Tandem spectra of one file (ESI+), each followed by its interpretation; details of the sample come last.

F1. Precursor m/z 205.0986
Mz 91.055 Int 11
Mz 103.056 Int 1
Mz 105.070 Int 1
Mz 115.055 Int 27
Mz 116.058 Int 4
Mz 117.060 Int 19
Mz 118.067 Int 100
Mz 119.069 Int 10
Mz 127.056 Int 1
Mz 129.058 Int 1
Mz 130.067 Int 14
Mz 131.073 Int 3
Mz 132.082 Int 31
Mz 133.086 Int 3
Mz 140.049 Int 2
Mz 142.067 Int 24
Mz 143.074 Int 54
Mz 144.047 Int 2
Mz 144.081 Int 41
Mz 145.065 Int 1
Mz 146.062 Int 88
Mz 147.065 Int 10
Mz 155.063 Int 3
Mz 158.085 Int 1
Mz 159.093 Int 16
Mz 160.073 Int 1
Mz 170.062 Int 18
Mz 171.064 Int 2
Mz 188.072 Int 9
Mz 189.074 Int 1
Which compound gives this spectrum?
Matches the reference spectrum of Tryptophan. Formula C11H12N2O2, ion [M+H]+, structure O=C(O)C(N)Cc1c[nH]c2ccccc12. Observed at 0.9 min.
Peak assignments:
- 91.055 C7H7+
- 115.055 C9H7+
- 118.067 C8H8N+ (*c1c[nH]c2ccccc12)
- 127.056 C10H7+
- 130.067 C9H8N+ indolylmethyl (quinolinium)
- 132.082 C9H10N+ (*Cc1c[nH]c2ccccc12)
- 142.067 C10H8N+
- 144.081 C10H10N+
- 146.062 C9H8NO+
- 159.093 C10H11N2+ tryptophan immonium
- 170.062 C11H8NO+
- 188.072 C11H10NO2+

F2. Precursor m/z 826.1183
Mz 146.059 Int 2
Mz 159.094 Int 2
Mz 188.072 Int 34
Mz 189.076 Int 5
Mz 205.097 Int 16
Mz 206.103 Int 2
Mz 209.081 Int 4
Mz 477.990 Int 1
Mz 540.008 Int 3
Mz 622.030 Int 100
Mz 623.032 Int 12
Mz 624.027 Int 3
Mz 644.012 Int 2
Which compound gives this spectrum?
Not annotated. Observed at 1.0 min.

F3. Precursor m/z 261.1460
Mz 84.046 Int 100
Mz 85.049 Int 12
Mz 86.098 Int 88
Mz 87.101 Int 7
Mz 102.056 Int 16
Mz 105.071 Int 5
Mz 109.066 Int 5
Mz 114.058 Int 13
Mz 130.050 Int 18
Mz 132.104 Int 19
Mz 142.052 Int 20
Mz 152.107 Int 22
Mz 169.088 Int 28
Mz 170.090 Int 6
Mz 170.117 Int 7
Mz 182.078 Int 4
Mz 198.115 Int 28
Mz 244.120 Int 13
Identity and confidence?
Level 3: C11H20N2O5 | [M+H]+ | gamma-Glutamylleucine or isomer | CC(C)CC(NC(=O)CCC(N)C(=O)O)C(=O)O. Observed at 1.1 min.
Peak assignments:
- 84.046 C4H6NO+
- 86.098 C5H12N+
- 102.056 C4H8NO2+
- 130.050 C5H8NO3+
- 132.104 C6H14NO2+
- 142.052 C6H8NO3+
- 169.088 C9H13O3+
- 198.115 C10H16NO3+
- 244.120 C11H18NO5+

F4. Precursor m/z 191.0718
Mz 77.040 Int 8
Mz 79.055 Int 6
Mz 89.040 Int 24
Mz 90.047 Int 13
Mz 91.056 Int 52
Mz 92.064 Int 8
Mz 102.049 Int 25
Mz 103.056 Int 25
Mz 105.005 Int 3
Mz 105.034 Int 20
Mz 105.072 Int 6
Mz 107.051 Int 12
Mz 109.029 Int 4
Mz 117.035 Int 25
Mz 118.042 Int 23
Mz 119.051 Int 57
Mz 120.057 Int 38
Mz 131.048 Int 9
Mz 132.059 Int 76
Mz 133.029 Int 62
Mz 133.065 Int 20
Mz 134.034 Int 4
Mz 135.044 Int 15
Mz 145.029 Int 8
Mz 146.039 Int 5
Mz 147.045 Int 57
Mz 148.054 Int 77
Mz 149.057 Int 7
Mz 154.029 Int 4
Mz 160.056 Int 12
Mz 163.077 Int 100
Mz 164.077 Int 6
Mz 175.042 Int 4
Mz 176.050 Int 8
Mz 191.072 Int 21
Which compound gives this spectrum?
Composition C11H11O3+; not identified further. (p = 1.00). Observed at 3.4 min.
Peak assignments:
- 77.040 C6H5+
- 79.055 C6H7+
- 89.040 C7H5+
- 91.056 C7H7+
- 103.056 C8H7+
- 105.034 C7H5O+
- 105.072 C8H9+
- 107.051 C7H7O+
- 109.029 C6H5O2+
- 117.035 C8H5O+
- 119.051 C8H7O+
- 133.029 C8H5O2+
- 133.065 C9H9O+
- 135.044 C8H7O2+
- 145.029 C9H5O2+
- 147.045 C9H7O2+
- 163.077 C10H11O2+
- 175.042 C10H7O3+
- 191.072 C11H11O3+ (precursor)

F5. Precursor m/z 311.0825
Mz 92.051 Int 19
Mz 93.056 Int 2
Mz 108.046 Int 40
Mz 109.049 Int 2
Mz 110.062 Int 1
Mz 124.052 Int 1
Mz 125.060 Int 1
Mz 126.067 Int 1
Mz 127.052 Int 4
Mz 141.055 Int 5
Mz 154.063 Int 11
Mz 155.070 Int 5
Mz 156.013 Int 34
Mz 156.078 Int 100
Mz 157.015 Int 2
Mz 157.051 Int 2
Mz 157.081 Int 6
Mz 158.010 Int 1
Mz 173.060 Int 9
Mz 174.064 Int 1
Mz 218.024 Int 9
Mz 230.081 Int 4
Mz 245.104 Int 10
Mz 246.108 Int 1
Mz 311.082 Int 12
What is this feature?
Composition C12H15N4O4S+; not identified further. (p = 1.00). Observed at 4.4 min.
Peak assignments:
- 92.051 C6H6N+
- 108.046 C6H6NO+
- 127.052 C5H7N2O2+
- 154.063 C6H8N3O2+
- 156.013 C6H6NO2S+
- 156.078 C6H10N3O2+
- 245.104 C12H13N4O2+
- 311.082 C12H15N4O4S+ (precursor)

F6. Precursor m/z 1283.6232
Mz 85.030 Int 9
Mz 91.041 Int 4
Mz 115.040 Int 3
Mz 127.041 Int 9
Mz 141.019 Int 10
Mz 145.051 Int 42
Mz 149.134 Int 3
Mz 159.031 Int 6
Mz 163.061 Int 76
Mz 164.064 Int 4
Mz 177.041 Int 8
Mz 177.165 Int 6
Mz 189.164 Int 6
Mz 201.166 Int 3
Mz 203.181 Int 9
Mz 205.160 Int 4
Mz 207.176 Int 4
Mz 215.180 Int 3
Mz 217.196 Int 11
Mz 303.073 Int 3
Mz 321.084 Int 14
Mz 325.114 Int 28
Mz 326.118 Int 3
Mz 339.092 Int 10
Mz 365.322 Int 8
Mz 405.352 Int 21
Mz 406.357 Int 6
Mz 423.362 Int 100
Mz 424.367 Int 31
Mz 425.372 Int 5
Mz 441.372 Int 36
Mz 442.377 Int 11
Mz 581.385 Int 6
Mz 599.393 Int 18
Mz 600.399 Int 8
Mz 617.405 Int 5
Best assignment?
Composition C60H99O29+; not identified further. Class: Prenol lipids. (p = 0.99). Observed at 4.4 min.
Peak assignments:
- 85.030 C4H5O2+
- 91.041 C3H7O3+
- 127.041 C6H7O3+
- 141.019 C6H5O4+
- 145.051 C6H9O4+
- 159.031 C6H7O5+
- 163.061 C6H11O5+
- 177.041 C6H9O6+
- 177.165 C13H21+
- 189.164 C14H21+
- 203.181 C15H23+
- 207.176 C14H23O+
- 217.196 C16H25+
- 321.084 C12H17O10+
- 365.322 C27H41+
- 405.352 C30H45+
- 423.362 C30H47O+

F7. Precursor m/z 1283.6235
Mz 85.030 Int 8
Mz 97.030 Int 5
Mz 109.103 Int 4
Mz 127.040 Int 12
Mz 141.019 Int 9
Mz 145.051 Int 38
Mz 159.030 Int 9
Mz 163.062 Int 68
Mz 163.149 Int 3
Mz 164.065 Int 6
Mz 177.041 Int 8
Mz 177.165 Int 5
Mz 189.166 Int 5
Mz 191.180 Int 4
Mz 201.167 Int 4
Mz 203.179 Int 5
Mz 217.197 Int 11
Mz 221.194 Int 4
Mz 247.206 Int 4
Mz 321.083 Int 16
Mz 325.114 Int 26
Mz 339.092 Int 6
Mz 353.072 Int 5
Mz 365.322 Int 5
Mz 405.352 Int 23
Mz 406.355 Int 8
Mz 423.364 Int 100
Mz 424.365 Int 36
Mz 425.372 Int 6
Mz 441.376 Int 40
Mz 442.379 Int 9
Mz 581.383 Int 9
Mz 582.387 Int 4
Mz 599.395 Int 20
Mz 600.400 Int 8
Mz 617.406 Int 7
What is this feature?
Composition C60H99O29+; not identified further. (p = 0.99). Observed at 4.5 min.
Peak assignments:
- 85.030 C4H5O2+
- 97.030 C5H5O2+
- 109.103 C8H13+
- 127.040 C6H7O3+
- 141.019 C6H5O4+
- 145.051 C6H9O4+
- 159.030 C6H7O5+
- 163.062 C6H11O5+
- 177.041 C6H9O6+
- 177.165 C13H21+
- 189.166 C14H21+
- 201.167 C15H21+
- 203.179 C15H23+
- 217.197 C16H25+
- 365.322 C27H41+
- 405.352 C30H45+
- 423.364 C30H47O+
- 425.372 C26H49O4+
- 441.376 C30H49O2+

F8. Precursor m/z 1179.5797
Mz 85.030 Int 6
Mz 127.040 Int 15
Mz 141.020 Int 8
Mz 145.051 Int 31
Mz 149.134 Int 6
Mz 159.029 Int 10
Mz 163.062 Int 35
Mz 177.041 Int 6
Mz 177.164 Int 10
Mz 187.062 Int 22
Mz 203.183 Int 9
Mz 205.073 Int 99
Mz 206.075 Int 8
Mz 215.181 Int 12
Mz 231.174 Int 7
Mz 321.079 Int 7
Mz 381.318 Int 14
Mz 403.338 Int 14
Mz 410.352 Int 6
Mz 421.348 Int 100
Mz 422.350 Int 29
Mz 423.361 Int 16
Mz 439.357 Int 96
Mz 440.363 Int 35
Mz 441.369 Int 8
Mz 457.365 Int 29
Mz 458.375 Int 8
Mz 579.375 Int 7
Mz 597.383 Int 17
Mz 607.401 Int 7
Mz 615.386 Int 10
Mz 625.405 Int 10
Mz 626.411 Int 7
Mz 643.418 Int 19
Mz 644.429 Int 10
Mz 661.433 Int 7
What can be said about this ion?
Ion C56H91O26+, likely [M+H]+ of C56H90O26; structure open. (p = 0.94). Observed at 4.7 min.
Peak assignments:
- 85.030 C4H5O2+
- 127.040 C6H7O3+
- 141.020 C6H5O4+
- 145.051 C6H9O4+
- 149.134 C11H17+
- 159.029 C6H7O5+
- 163.062 C6H11O5+
- 177.041 C6H9O6+
- 177.164 C13H21+
- 187.062 C8H11O5+
- 203.183 C15H23+
- 205.073 C8H13O6+
- 215.181 C16H23+
- 321.079 C19H13O5+
- 381.318 C27H41O+
- 403.338 C30H43+
- 421.348 C30H45O+
- 439.357 C30H47O2+
- 661.433 C38H61O9+

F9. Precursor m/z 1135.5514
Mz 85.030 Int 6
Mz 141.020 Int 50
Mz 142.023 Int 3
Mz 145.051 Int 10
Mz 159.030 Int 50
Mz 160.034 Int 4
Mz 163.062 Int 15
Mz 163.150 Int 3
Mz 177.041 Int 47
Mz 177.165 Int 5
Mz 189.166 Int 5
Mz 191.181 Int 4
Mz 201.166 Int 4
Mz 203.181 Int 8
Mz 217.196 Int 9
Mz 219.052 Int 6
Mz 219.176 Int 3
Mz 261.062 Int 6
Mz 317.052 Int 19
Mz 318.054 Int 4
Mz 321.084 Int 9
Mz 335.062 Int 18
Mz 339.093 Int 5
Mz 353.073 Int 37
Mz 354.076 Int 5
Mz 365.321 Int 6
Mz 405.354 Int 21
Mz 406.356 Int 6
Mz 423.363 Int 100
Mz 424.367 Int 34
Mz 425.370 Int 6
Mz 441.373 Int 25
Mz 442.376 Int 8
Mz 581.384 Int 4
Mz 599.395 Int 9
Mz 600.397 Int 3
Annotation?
Ion C54H87O25+, likely [M+H]+ of C54H86O25; structure open. (p = 0.98). Observed at 4.7 min.
Peak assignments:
- 85.030 C4H5O2+
- 141.020 C6H5O4+
- 145.051 C6H9O4+
- 159.030 C6H7O5+
- 163.062 C6H11O5+
- 177.041 C6H9O6+
- 177.165 C13H21+
- 189.166 C14H21+
- 203.181 C15H23+
- 217.196 C16H25+
- 219.052 C8H11O7+
- 261.062 C10H13O8+
- 317.052 C12H13O10+
- 321.084 C12H17O10+
- 365.321 C27H41+
- 405.354 C30H45+
- 423.363 C30H47O+
- 441.373 C30H49O2+

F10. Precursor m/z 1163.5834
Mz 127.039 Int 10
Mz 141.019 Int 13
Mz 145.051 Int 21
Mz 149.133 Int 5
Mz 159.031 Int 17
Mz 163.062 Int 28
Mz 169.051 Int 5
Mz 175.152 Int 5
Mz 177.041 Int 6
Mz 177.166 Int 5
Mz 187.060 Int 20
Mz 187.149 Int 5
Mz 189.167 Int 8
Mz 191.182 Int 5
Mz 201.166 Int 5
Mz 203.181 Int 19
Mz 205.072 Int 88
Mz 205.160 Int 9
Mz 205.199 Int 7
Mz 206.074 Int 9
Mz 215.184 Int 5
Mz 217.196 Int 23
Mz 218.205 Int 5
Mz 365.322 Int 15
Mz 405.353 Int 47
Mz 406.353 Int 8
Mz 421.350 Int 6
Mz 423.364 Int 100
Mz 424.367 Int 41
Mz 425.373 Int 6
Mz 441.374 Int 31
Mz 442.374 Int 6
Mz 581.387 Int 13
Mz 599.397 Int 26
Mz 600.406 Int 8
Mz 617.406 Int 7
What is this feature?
Ion C56H91O25+, likely [M+H]+ of C56H90O25; structure open. (p = 0.91). Observed at 5.0 min.
Peak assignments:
- 127.039 C6H7O3+
- 141.019 C6H5O4+
- 145.051 C6H9O4+
- 149.133 C11H17+
- 159.031 C6H7O5+
- 163.062 C6H11O5+
- 169.051 C8H9O4+
- 175.152 C13H19+
- 177.041 C6H9O6+
- 177.166 C13H21+
- 187.060 C8H11O5+
- 187.149 C14H19+
- 189.167 C14H21+
- 191.182 C14H23+
- 201.166 C15H21+
- 203.181 C15H23+
- 205.072 C8H13O6+
- 205.160 C14H21O+
- 205.199 C15H25+
- 215.184 C16H23+
- 217.196 C16H25+
- 365.322 C27H41+
- 405.353 C30H45+
- 421.350 C30H45O+
- 423.364 C30H47O+
- 441.374 C30H49O2+

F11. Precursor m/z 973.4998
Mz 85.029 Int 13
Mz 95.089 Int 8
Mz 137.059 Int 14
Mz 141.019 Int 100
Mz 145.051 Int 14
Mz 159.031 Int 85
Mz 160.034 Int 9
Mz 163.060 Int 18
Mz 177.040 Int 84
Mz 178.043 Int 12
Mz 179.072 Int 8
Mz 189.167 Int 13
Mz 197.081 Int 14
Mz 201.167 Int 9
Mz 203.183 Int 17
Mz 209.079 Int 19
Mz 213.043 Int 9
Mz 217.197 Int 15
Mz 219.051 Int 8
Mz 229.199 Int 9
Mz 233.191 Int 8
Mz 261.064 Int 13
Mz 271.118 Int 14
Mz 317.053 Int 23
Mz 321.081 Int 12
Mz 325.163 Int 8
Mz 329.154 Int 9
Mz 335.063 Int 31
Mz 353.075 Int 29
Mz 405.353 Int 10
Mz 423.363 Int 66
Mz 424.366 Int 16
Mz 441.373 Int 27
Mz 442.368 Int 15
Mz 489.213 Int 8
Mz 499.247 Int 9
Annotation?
Ion C48H77O20+, likely [M+H]+ of C48H76O20; structure open. (p = 0.94). Observed at 5.6 min.
Peak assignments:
- 85.029 C4H5O2+
- 141.019 C6H5O4+
- 145.051 C6H9O4+
- 159.031 C6H7O5+
- 163.060 C6H11O5+
- 177.040 C6H9O6+
- 189.167 C14H21+
- 201.167 C15H21+
- 203.183 C15H23+
- 213.043 C9H9O6+
- 217.197 C16H25+
- 219.051 C8H11O7+
- 229.199 C17H25+
- 233.191 C16H25O+
- 261.064 C10H13O8+
- 271.118 C13H19O6+
- 317.053 C12H13O10+
- 321.081 C19H13O5+
- 325.163 C24H21O+
- 329.154 C23H21O2+
- 335.063 C12H15O11+
- 353.075 C12H17O12+
- 405.353 C30H45+
- 423.363 C30H47O+
- 441.373 C30H49O2+

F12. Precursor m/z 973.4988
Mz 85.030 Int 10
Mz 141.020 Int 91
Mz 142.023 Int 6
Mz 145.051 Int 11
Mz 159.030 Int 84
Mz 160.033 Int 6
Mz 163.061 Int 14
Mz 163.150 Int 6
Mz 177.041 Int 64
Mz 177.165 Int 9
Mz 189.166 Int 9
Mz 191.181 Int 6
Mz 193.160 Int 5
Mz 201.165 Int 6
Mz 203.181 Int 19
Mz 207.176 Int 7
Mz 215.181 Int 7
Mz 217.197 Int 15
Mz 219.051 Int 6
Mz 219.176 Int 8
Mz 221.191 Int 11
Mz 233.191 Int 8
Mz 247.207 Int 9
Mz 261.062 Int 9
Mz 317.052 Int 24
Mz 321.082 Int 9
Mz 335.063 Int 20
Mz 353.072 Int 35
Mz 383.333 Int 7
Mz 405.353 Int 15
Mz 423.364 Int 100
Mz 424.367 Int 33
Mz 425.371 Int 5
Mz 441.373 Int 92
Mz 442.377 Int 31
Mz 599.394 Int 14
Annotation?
Ion C48H77O20+, likely [M+H]+ of C48H76O20; structure open. (p = 0.99). Observed at 5.7 min.
Peak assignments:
- 85.030 C4H5O2+
- 141.020 C6H5O4+
- 145.051 C6H9O4+
- 159.030 C6H7O5+
- 163.061 C6H11O5+
- 163.150 C12H19+
- 177.041 C6H9O6+
- 177.165 C13H21+
- 189.166 C14H21+
- 191.181 C14H23+
- 193.160 C13H21O+
- 201.165 C15H21+
- 203.181 C15H23+
- 207.176 C14H23O+
- 215.181 C16H23+
- 217.197 C16H25+
- 219.051 C8H11O7+
- 219.176 C15H23O+
- 221.191 C15H25O+
- 233.191 C16H25O+
- 247.207 C17H27O+
- 261.062 C10H13O8+
- 317.052 C12H13O10+
- 383.333 C27H43O+
- 405.353 C30H45+
- 423.364 C30H47O+
- 441.373 C30H49O2+
- 599.394 C36H55O7+

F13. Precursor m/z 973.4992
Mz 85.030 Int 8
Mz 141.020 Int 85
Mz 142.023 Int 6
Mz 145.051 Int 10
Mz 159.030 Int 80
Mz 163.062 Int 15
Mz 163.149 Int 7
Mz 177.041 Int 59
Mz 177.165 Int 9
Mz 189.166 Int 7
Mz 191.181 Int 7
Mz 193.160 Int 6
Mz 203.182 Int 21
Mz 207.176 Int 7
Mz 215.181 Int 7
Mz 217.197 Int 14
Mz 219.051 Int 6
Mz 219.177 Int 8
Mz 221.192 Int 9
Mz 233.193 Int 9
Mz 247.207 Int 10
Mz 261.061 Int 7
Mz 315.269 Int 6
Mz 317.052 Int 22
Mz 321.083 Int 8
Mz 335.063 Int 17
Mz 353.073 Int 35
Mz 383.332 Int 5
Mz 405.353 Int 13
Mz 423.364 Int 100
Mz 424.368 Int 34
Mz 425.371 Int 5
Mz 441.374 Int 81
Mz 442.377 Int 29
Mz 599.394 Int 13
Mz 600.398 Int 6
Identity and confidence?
Ion C48H77O20+, likely [M+H]+ of C48H76O20; structure open. (p = 0.99). Observed at 5.7 min.
Peak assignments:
- 85.030 C4H5O2+
- 141.020 C6H5O4+
- 145.051 C6H9O4+
- 159.030 C6H7O5+
- 163.062 C6H11O5+
- 163.149 C12H19+
- 177.041 C6H9O6+
- 177.165 C13H21+
- 189.166 C14H21+
- 191.181 C14H23+
- 193.160 C13H21O+
- 203.182 C15H23+
- 207.176 C14H23O+
- 215.181 C16H23+
- 217.197 C16H25+
- 219.051 C8H11O7+
- 219.177 C15H23O+
- 221.192 C15H25O+
- 233.193 C16H25O+
- 247.207 C17H27O+
- 261.061 C10H13O8+
- 315.269 C22H35O+
- 383.332 C27H43O+
- 405.353 C30H45+
- 423.364 C30H47O+
- 441.374 C30H49O2+
- 599.394 C36H55O7+

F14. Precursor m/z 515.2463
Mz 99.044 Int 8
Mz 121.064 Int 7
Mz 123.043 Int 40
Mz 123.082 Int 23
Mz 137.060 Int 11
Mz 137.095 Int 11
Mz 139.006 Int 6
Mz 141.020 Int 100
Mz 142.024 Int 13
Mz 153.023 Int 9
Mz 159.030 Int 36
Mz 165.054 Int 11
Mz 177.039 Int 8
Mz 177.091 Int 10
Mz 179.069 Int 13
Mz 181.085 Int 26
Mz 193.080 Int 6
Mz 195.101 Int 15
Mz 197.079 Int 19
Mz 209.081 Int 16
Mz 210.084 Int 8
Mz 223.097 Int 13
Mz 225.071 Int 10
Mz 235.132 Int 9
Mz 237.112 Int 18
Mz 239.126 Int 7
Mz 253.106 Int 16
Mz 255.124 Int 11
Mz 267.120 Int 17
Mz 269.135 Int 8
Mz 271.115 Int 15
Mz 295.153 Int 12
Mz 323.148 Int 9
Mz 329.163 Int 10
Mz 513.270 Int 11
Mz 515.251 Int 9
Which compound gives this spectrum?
No confident match or formula. Observed at 5.9 min.

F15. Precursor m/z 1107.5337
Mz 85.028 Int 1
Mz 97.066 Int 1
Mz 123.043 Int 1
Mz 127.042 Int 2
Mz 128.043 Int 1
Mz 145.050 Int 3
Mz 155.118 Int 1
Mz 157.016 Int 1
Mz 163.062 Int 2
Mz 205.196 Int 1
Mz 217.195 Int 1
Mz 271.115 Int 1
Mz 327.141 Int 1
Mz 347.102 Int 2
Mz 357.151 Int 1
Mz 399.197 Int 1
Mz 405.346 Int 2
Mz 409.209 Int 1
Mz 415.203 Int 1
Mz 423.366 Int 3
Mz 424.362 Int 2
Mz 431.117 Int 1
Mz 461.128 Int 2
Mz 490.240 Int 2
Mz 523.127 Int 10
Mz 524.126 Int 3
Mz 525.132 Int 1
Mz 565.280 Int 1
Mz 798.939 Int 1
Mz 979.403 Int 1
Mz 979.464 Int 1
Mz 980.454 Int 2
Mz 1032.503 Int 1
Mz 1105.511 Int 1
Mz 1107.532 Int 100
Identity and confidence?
Unknown. Observed at 6.0 min.

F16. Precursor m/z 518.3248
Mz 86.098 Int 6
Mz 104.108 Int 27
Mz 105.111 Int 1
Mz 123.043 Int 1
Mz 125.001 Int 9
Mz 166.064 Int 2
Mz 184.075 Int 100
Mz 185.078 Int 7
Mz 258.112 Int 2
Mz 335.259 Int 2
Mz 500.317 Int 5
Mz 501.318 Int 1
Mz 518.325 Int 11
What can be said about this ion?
[M+H]+ of LPC 18:3, C26H48NO7P (rule-based lipid annotation). Observed at 6.5 min.
Peak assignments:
- 86.098 C5H12N+
- 104.108 C5H14NO+
- 125.001 C2H6O4P+
- 184.075 C5H15NO4P+
- 500.317 C26H47NO6P+
- 518.325 C26H49NO7P+ (precursor)

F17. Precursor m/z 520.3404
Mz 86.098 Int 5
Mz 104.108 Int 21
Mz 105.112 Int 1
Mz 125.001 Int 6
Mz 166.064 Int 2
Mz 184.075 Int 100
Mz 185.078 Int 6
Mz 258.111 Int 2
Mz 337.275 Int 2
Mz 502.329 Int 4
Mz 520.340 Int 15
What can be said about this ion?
lysophosphatidylcholine; LPC 18:2; C26H50NO7P; [M+H]+. Observed at 6.8 min.
Peak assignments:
- 86.098 C5H12N+
- 104.108 C5H14NO+
- 125.001 C2H6O4P+
- 184.075 C5H15NO4P+
- 502.329 C26H49NO6P+
- 520.340 C26H51NO7P+ (precursor)

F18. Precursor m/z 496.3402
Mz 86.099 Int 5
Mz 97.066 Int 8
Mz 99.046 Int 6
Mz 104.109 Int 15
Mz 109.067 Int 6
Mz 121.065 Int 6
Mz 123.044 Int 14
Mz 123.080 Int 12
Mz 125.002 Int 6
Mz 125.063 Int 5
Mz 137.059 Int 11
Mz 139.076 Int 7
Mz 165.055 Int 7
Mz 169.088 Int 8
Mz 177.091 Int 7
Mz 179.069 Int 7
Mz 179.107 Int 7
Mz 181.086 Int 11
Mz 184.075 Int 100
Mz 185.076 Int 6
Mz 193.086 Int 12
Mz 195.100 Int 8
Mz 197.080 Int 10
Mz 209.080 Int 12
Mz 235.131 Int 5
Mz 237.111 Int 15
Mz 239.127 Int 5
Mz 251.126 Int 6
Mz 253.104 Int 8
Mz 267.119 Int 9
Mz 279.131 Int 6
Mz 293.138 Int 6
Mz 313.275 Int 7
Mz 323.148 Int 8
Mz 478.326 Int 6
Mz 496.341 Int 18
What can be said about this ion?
Lipid: LPC 16:0 (C24H50NO7P, [M+H]+). Observed at 7.0 min.
Peak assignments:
- 86.099 C5H12N+
- 97.066 C6H9O+
- 99.046 C5H7O2+
- 104.109 C5H14NO+
- 109.067 C7H9O+
- 121.065 C8H9O+
- 125.002 C2H6O4P+
- 125.063 C7H9O2+
- 139.076 C8H11O2+
- 165.055 C9H9O3+
- 169.088 C9H13O3+
- 177.091 C11H13O2+
- 179.107 C11H15O2+
- 181.086 C10H13O3+
- 184.075 C5H15NO4P+
- 313.275 C19H37O3+
- 496.341 C24H51NO7P+ (precursor)

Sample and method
Source: Vigna unguiculata
Acquired on: maXis
Extract: methanol
Strain: TUKARA
Data set: legume consumption untargeted MS data
